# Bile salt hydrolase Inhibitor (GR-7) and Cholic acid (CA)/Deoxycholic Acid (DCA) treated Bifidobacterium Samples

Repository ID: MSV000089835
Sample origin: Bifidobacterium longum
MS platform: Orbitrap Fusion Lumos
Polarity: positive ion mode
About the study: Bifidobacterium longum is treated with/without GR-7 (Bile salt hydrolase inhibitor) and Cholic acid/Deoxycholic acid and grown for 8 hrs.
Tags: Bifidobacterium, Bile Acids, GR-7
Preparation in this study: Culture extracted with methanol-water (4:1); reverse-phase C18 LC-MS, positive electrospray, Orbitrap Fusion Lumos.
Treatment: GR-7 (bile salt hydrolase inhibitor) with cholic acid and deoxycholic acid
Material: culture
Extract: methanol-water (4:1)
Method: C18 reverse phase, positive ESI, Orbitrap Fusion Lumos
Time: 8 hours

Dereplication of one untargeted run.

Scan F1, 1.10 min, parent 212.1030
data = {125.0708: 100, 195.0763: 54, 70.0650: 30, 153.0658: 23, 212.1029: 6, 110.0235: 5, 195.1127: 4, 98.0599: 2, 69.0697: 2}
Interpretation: Likely formula C9H13N3O3 ([M+H]+, ion C9H14N3O3+). Likely class: Carboxylic acids and derivatives.
Peaks: m/z 70.0650 C4H8N+ | m/z 110.0235 C5H4NO2+ | m/z 125.0708 C6H9N2O+ (C3H5NO2 lost) | m/z 153.0658 C7H9N2O2+ (C2H5NO lost) | m/z 195.0763 C9H11N2O3+ (NH3 lost) | m/z 212.1029 C9H14N3O3+ precursor
Structure candidates for C9H13N3O3 [M+H]+, most likely first: NC(=O)CC1NC(=O)C2CCCN2C1=O (in silico): 0.12 | something else: 0.88

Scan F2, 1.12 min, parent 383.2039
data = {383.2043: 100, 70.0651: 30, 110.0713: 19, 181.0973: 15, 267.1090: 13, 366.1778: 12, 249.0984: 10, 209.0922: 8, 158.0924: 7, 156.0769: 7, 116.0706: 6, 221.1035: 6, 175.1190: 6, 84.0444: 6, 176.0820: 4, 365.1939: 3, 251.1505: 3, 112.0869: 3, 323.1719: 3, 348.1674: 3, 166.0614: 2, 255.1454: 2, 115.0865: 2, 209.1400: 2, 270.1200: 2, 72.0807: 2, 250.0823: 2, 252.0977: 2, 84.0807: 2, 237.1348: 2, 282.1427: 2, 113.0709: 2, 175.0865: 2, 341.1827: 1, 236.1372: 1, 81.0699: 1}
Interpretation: Likely formula C16H26N6O5 ([M+H]+, ion C16H27N6O5+). Likely class: Polypeptides.
Peaks: m/z 70.0651 C4H8N+ | m/z 72.0807 C4H10N+ | m/z 81.0699 C6H9+ | m/z 84.0444 C4H6NO+ | m/z 84.0807 C5H10N+ | m/z 110.0713 C5H8N3+ | m/z 112.0869 C5H10N3+ | m/z 113.0709 C5H9N2O+ | m/z 115.0865 C5H11N2O+ | m/z 116.0706 C5H10NO2+ | m/z 156.0769 C6H10N3O2+ | m/z 158.0924 C6H12N3O2+ | m/z 166.0614 C7H8N3O2+ | m/z 175.0865 C10H11N2O+ | m/z 175.1190 C6H15N4O2+ | m/z 176.0820 C9H10N3O+ | m/z 181.0973 C9H13N2O2+ | m/z 209.0922 C10H13N2O3+ | m/z 209.1400 C10H17N4O+ | m/z 221.1035 C10H13N4O2+ | m/z 237.1348 C11H17N4O2+ | m/z 249.0984 C11H13N4O3+ | m/z 250.0823 C11H12N3O4+ | m/z 251.1505 C12H19N4O2+ | m/z 252.0977 C11H14N3O4+ | m/z 255.1454 C11H19N4O3+ | m/z 267.1090 C11H15N4O4+ | m/z 270.1200 C10H16N5O4+ | m/z 323.1719 C15H23N4O4+ (CH4N2O lost) | m/z 341.1827 C15H25N4O5+ (CH2N2 lost) | m/z 348.1674 C16H22N5O4+ (H2O + NH3 lost) | m/z 365.1939 C16H25N6O4+ (H2O lost) | m/z 366.1778 C16H24N5O5+ (NH3 lost) | m/z 383.2043 C16H27N6O5+ precursor
Structure candidates for C16H26N6O5 [M+H]+, most likely first: PyroGlu-Pro-Arg, NC(N)=NCCCC(NC(=O)C1CCCN1C(=O)C1CCC(=O)N1)C(=O)O: 0.47 | something else: 0.53

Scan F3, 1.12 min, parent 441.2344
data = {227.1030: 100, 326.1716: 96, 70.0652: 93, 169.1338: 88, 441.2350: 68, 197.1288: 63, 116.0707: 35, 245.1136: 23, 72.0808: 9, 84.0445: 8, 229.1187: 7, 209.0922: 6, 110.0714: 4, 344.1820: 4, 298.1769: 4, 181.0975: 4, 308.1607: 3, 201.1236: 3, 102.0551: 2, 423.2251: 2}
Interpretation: Likely formula C20H32N4O7 ([M+H]+, ion C20H33N4O7+). Likely class: Polypeptides.
Peaks: m/z 70.0652 C4H8N+ | m/z 72.0808 C4H10N+ | m/z 84.0445 C4H6NO+ | m/z 110.0714 C5H8N3+ | m/z 116.0707 C5H10NO2+ | m/z 169.1338 C9H17N2O+ | m/z 197.1288 C10H17N2O2+ | m/z 209.0922 C10H13N2O3+ | m/z 227.1030 C10H15N2O4+ | m/z 229.1187 C10H17N2O4+ | m/z 245.1136 C10H17N2O5+ | m/z 326.1716 C15H24N3O5+ | m/z 441.2350 C20H33N4O7+ precursor
Structure candidates for C20H32N4O7 [M+H]+, most likely first: CC(C)C(NC(=O)C1CCCN1)C(=O)NC(CCC(=O)O)C(=O)N1CCCC1C(=O)O (in silico): 0.22 | something else: 0.78

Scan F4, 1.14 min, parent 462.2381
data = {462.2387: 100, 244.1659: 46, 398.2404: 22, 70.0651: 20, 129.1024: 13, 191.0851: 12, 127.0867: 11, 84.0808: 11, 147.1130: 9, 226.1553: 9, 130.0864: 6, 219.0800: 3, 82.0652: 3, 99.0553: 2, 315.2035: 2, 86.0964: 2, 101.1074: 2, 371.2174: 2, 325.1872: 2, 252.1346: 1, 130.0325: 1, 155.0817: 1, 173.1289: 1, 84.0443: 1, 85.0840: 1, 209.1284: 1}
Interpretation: Likely formula C19H35N5O6S ([M+H]+, ion C19H36N5O6S+). Likely class: Polypeptides.
Peaks: m/z 70.0651 C4H8N+ | m/z 82.0652 C5H8N+ | m/z 84.0808 C5H10N+ | m/z 86.0964 C5H12N+ | m/z 99.0553 C4H7N2O+ | m/z 127.0867 C6H11N2O+ | m/z 129.1024 C6H13N2O+ | m/z 130.0864 C6H12NO2+ | m/z 147.1130 C6H15N2O2+ | m/z 226.1553 C11H20N3O2+ | m/z 244.1659 C11H22N3O3+ | m/z 398.2404 C18H32N5O5+ (CH4OS lost) | m/z 462.2387 C19H36N5O6S+ precursor
Structure candidates for C19H35N5O6S [M+H]+, most likely first: CC(NC(=O)C(N)CCS(C)=O)C(=O)N1CCCC1C(=O)NC(CCCCN)C(=O)O (in silico): 0.13 | something else: 0.87

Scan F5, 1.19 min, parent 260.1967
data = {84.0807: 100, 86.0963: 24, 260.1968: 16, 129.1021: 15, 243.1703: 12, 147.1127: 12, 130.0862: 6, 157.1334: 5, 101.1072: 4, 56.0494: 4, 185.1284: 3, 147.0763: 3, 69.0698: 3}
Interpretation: Level 2: H-Lys-Leu-OH | C12H25N3O3 | [M+H]+ | C(C)(C)CC(NC(=O)C(N)CCCCN)C(=O)O Could also be Lysyl-Isoleucine (CCC(C)C(NC(=O)C(N)CCCCN)C(=O)O).
Peaks: m/z 56.0494 C3H6N+ | m/z 84.0807 C5H10N+ | m/z 86.0963 C5H12N+ | m/z 101.1072 C5H13N2+ | m/z 129.1021 C6H13N2O+ | m/z 130.0862 C6H12NO2+ | m/z 147.0763 C5H11N2O3+ | m/z 147.1127 C6H15N2O2+ | m/z 243.1703 C12H23N2O3+ (NH3 lost) | m/z 260.1968 C12H26N3O3+ precursor

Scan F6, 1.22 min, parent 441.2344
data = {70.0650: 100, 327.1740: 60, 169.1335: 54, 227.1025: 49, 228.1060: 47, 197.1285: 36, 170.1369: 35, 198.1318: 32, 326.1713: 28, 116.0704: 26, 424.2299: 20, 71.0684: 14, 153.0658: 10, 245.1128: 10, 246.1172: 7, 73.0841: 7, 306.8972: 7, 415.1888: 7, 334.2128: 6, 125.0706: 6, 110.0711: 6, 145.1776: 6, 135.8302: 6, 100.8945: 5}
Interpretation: Likely formula C20H32N4O7 ([M+H]+, ion C20H33N4O7+).
Peaks: m/z 70.0650 C4H8N+ | m/z 110.0711 C5H8N3+ | m/z 116.0704 C5H10NO2+ | m/z 125.0706 C6H9N2O+ | m/z 153.0658 C7H9N2O2+ | m/z 169.1335 C9H17N2O+ | m/z 197.1285 C10H17N2O2+ | m/z 227.1025 C10H15N2O4+ | m/z 245.1128 C10H17N2O5+ | m/z 326.1713 C15H24N3O5+ | m/z 334.2128 C18H28N3O3+

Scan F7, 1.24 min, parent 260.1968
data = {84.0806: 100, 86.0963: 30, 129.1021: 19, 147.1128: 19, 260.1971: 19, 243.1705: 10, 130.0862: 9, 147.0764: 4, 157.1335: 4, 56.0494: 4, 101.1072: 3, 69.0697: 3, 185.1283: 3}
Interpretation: Putatively H-Lys-Leu-OH (C12H25N3O3, [M+H]+): CC(C)CC(NC(=O)C(N)CCCCN)C(=O)O Ambiguous: Lysyl-Isoleucine (CCC(C)C(NC(=O)C(N)CCCCN)C(=O)O) fits too.
Peaks: m/z 56.0494 C3H6N+ | m/z 84.0806 C5H10N+ | m/z 86.0963 C5H12N+ | m/z 101.1072 C5H13N2+ | m/z 129.1021 C6H13N2O+ | m/z 130.0862 C6H12NO2+ | m/z 147.0764 C5H11N2O3+ | m/z 147.1128 C6H15N2O2+ | m/z 243.1705 C12H23N2O3+ (NH3 lost) | m/z 260.1971 C12H26N3O3+ precursor

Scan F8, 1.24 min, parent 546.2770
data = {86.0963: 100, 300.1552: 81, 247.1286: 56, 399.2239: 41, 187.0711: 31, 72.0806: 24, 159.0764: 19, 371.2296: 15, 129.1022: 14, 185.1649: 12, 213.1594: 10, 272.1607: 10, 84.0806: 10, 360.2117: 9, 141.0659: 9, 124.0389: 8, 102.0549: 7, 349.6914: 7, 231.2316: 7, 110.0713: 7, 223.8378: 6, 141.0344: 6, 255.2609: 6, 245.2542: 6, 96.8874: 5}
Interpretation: Likely formula C23H39N5O10 ([M+H]+, ion C23H40N5O10+).
Peaks: m/z 72.0806 C4H10N+ | m/z 84.0806 C5H10N+ | m/z 86.0963 C5H12N+ | m/z 102.0549 C4H8NO2+ | m/z 110.0713 C5H8N3+ | m/z 124.0389 C6H6NO2+ | m/z 129.1022 C6H13N2O+ | m/z 141.0659 C6H9N2O2+ | m/z 159.0764 C6H11N2O3+ | m/z 185.1649 C10H21N2O+ | m/z 187.0711 C7H11N2O4+ | m/z 213.1594 C11H21N2O2+ | m/z 231.2316 C14H31O2+ | m/z 247.1286 C10H19N2O5+ | m/z 272.1607 C12H22N3O4+ | m/z 300.1552 C13H22N3O5+ | m/z 360.2117 C16H30N3O6+ | m/z 399.2239 C18H31N4O6+
Structure candidates for C23H39N5O10 [M+H]+, most likely first: CCC(C)C(NC(=O)C(CCC(=O)O)NC(=O)CN)C(=O)NC(C(=O)NC(CCC(=O)O)C(=O)O)C(C)C (in silico): 0.13 | something else: 0.87

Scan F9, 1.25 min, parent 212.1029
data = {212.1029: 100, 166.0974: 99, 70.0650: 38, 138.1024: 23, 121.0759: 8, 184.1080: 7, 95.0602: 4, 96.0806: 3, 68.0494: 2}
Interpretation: Likely formula C9H13N3O3 ([M+H]+, ion C9H14N3O3+). Likely class: Carboxylic acids and derivatives.
Peaks: m/z 70.0650 C4H8N+ | m/z 121.0759 C7H9N2+ (C2H5NO3 lost) | m/z 138.1024 C7H12N3+ (C2H2O3 lost) | m/z 166.0974 C8H12N3O+ (CH2O2 lost) | m/z 184.1080 C8H14N3O2+ (CO lost) | m/z 212.1029 C9H14N3O3+ precursor

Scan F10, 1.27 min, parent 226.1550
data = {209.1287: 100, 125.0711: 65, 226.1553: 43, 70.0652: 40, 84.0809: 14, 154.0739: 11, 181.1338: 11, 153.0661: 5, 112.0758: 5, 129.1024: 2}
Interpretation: Likely formula C11H19N3O2 ([M+H]+, ion C11H20N3O2+). Likely class: Carboxylic acids and derivatives.
Peaks: m/z 70.0652 C4H8N+ | m/z 84.0809 C5H10N+ | m/z 112.0758 C6H10NO+ | m/z 125.0711 C6H9N2O+ | m/z 153.0661 C7H9N2O2+ (C4H11N lost) | m/z 154.0739 C7H10N2O2+• | m/z 181.1338 C10H17N2O+ (CH3NO lost) | m/z 209.1287 C11H17N2O2+ (NH3 lost) | m/z 226.1553 C11H20N3O2+ precursor
Structure candidates for C11H19N3O2 [M+H]+, most likely first: NCCCCC1NC(=O)C2CCCN2C1=O: 0.30 | something else: 0.70

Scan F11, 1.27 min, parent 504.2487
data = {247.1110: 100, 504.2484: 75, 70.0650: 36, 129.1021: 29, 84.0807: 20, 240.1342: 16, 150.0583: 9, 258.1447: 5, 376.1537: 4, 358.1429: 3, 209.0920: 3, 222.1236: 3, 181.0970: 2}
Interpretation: Likely formula C21H37N5O7S ([M+H]+, ion C21H38N5O7S+). Likely class: Polypeptides.
Peaks: m/z 70.0650 C4H8N+ | m/z 84.0807 C5H10N+ | m/z 129.1021 C6H13N2O+ | m/z 150.0583 C5H12NO2S+ | m/z 240.1342 C11H18N3O3+ | m/z 258.1447 C11H20N3O4+ | m/z 376.1537 C15H26N3O6S+ | m/z 504.2484 C21H38N5O7S+ precursor
Structure candidates for C21H37N5O7S [M+H]+, most likely first: CSCCC(NC(=O)C1CCCN1C(=O)C(CCC(=O)O)NC(=O)C(N)CCCCN)C(=O)O (in silico): 0.22 | something else: 0.78

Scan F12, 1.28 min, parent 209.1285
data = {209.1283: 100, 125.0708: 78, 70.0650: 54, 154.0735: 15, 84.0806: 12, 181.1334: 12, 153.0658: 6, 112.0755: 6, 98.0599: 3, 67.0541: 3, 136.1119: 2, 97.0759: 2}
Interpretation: Ion formula C11H17N2O2+; adduct and structure open. Likely class: Carboxylic acids and derivatives.
Peaks: m/z 70.0650 C4H8N+ | m/z 84.0806 C5H10N+ | m/z 112.0755 C6H10NO+ (C5H7NO lost) | m/z 125.0708 C6H9N2O+ (C5H8O lost) | m/z 153.0658 C7H9N2O2+ (C4H8 lost) | m/z 154.0735 C7H10N2O2+• | m/z 181.1334 C10H17N2O+ (CO lost) | m/z 209.1283 C11H17N2O2+ precursor

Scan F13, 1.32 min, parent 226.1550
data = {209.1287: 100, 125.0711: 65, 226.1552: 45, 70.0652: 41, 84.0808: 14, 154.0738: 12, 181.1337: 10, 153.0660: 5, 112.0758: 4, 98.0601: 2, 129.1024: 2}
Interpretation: Likely formula C11H19N3O2 ([M+H]+, ion C11H20N3O2+).
Peaks: m/z 70.0652 C4H8N+ | m/z 84.0808 C5H10N+ | m/z 112.0758 C6H10NO+ | m/z 125.0711 C6H9N2O+ | m/z 153.0660 C7H9N2O2+ (C4H11N lost) | m/z 154.0738 C7H10N2O2+• | m/z 181.1337 C10H17N2O+ (CH3NO lost) | m/z 209.1287 C11H17N2O2+ (NH3 lost) | m/z 226.1552 C11H20N3O2+ precursor
Structure candidates for C11H19N3O2 [M+H]+, most likely first: NCCCCC1NC(=O)C2CCCN2C1=O: 0.30 | something else: 0.70

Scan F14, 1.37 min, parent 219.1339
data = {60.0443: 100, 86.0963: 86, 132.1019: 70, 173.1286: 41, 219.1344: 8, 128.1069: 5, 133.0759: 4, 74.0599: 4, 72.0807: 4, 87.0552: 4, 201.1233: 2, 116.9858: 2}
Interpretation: [M+H]+ of Serylleucine (C9H18N2O4); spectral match. CC(C)CC(NC(=O)C(N)CO)C(=O)O Stereochemistry is not determined. Compound class: Organic acids and derivatives / Carboxylic acids and derivatives.
Peaks: m/z 60.0443 C2H6NO+ | m/z 72.0807 C4H10N+ | m/z 74.0599 C3H8NO+ | m/z 86.0963 C5H12N+ | m/z 87.0552 C3H7N2O+ | m/z 128.1069 C7H14NO+ (C2H5NO3 lost) | m/z 132.1019 C6H14NO2+ (C3H5NO2 lost) | m/z 173.1286 C8H17N2O2+ (CH2O2 lost) | m/z 201.1233 C9H17N2O3+ (H2O lost) | m/z 219.1344 C9H19N2O4+ precursor

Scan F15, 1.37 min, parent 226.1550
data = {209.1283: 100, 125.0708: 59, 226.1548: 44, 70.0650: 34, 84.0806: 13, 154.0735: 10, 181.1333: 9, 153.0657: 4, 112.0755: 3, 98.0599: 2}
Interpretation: Likely formula C11H19N3O2 ([M+H]+, ion C11H20N3O2+). Likely class: Carboxylic acids and derivatives.
Peaks: m/z 70.0650 C4H8N+ | m/z 84.0806 C5H10N+ | m/z 125.0708 C6H9N2O+ | m/z 153.0657 C7H9N2O2+ (C4H11N lost) | m/z 154.0735 C7H10N2O2+• | m/z 181.1333 C10H17N2O+ (CH3NO lost) | m/z 209.1283 C11H17N2O2+ (NH3 lost) | m/z 226.1548 C11H20N3O2+ precursor
Structure candidates for C11H19N3O2 [M+H]+, most likely first: NCCCCC1NC(=O)C2CCCN2C1=O: 0.30 | something else: 0.70

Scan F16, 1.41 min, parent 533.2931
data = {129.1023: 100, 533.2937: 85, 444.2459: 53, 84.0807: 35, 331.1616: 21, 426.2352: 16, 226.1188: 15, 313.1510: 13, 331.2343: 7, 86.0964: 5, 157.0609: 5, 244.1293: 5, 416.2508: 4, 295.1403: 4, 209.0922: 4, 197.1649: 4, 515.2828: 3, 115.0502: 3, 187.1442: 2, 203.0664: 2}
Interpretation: Likely formula C22H40N6O9 ([M+H]+, ion C22H41N6O9+).
Peaks: m/z 84.0807 C5H10N+ | m/z 86.0964 C5H12N+ | m/z 129.1023 C6H13N2O+ | m/z 157.0609 C6H9N2O3+ | m/z 226.1188 C10H16N3O3+ | m/z 244.1293 C10H18N3O4+ | m/z 313.1510 C13H21N4O5+ | m/z 331.1616 C13H23N4O6+ | m/z 331.2343 C15H31N4O4+ | m/z 426.2352 C19H32N5O6+ | m/z 444.2459 C19H34N5O7+ (C3H7NO2 lost) | m/z 533.2937 C22H41N6O9+ precursor

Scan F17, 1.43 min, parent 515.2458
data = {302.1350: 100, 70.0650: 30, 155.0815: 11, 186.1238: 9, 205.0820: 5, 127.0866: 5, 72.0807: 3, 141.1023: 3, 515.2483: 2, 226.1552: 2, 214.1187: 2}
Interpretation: Likely formula C21H34N6O9 ([M+H]+, ion C21H35N6O9+). Likely class: Carboxylic acids and derivatives.
Peaks: m/z 70.0650 C4H8N+ | m/z 127.0866 C6H11N2O+ | m/z 155.0815 C7H11N2O2+ | m/z 186.1238 C8H16N3O2+ | m/z 205.0820 C7H13N2O5+ | m/z 302.1350 C12H20N3O6+ | m/z 515.2483 C21H35N6O9+ precursor
Structure candidates for C21H34N6O9 [M+H]+, most likely first: CC(C)C(NC(=O)C(N)CC(N)=O)C(=O)N1CCCC1C(=O)NCC(=O)NC(CCC(=O)O)C(=O)O (in silico): 0.21 | something else: 0.79

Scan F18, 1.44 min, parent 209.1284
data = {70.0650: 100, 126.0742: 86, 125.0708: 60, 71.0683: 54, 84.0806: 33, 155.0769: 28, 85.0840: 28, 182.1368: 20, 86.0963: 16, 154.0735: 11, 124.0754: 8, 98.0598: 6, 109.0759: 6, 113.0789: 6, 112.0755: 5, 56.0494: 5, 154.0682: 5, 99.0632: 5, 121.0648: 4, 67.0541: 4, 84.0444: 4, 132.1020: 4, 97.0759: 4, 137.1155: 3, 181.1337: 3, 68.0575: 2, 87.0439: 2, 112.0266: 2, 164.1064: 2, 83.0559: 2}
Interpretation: Ion formula C11H17N2O2+; adduct and structure open.
Peaks: m/z 56.0494 C3H6N+ | m/z 67.0541 C5H7+ | m/z 70.0650 C4H8N+ | m/z 84.0806 C5H10N+ | m/z 86.0963 C5H12N+ | m/z 98.0598 C5H8NO+ | m/z 109.0759 C6H9N2+ | m/z 112.0755 C6H10NO+ (C5H7NO lost) | m/z 121.0648 C8H9O+ (C3H8N2O lost) | m/z 124.0754 C7H10NO+ (C4H7NO lost) | m/z 125.0708 C6H9N2O+ (C5H8O lost) | m/z 154.0735 C7H10N2O2+•
